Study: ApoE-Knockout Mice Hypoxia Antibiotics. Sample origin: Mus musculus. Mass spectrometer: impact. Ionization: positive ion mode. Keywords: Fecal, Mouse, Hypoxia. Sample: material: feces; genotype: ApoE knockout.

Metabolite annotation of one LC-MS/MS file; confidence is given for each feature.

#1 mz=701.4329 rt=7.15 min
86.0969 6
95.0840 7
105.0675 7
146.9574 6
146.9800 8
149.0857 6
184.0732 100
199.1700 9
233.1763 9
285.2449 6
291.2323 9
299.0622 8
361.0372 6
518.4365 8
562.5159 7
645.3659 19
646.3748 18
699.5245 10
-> Unknown.

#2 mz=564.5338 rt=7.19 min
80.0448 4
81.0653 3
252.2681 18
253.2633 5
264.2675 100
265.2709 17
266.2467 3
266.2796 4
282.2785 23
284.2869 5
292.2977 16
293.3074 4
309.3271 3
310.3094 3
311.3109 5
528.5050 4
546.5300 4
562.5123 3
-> Level 3: Cer 18:1;O2/18:1 | C36H69NO3 | [M+H]+. Double-bond positions are not determined.
Peak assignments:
  252.2681 = C17H34N+
  264.2675 = C18H34N+
  282.2785 = C18H36NO+
  292.2977 = C20H38N+

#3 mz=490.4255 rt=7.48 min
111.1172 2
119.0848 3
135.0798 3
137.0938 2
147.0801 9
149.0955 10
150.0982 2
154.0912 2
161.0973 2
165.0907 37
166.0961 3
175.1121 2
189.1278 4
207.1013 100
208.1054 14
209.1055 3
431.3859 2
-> C31H52O3, [M+NH4]+: alpha-TOCHOPHERYL ACETATE or an isomer (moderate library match). C(CCC(C)C)C(C)CCCC(C)CCCC1(C)CCc2c(C)c(OC(C)=O)c(C)c(C)c2O1 Chain isomers are possible.
Peak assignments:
  111.1172 = C8H15+
  135.0798 = C9H11O+
  147.0801 = C10H11O+
  149.0955 = C10H13O+
  165.0907 = C10H13O2+
  207.1013 = C12H15O3+
  431.3859 = C29H51O2+ loss of C2H5NO

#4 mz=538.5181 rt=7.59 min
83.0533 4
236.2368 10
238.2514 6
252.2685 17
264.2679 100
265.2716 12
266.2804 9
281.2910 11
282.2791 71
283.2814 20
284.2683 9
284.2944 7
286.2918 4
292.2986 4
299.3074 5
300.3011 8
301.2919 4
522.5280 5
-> [M+H]+ of Cer 18:1;O2/16:0, C34H67NO3 (rule-based lipid annotation).
Peak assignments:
  236.2368 = C16H30N+
  238.2514 = C16H32N+
  252.2685 = C17H34N+
  264.2679 = C18H34N+
  282.2791 = C18H36NO+
  284.2944 = C18H38NO+
  292.2986 = C20H38N+

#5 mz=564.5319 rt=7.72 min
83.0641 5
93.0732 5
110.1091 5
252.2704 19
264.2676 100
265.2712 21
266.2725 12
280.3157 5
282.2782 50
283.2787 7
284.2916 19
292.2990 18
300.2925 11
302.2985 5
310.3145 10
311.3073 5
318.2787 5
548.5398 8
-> Fragments are those of a ceramide. Mass fits Cer 18:1;O2/18:1, C36H69NO3, as [M+H]+. Double-bond positions are not determined.
Peak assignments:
  264.2676 = C18H34N+
  282.2782 = C18H36NO+
  292.2990 = C20H38N+

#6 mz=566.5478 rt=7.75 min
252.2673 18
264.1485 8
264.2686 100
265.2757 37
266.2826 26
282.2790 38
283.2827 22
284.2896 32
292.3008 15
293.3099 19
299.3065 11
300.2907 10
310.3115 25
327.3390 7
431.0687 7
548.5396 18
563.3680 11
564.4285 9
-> Level 3: Cer 18:1;O2/18:0 | C36H71NO3 | [M+H]+.
Peak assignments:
  252.2673 = C17H34N+
  264.2686 = C18H34N+
  266.2826 = C18H36N+
  282.2790 = C18H36NO+
  548.5396 = C36H70NO2+ loss of H2O
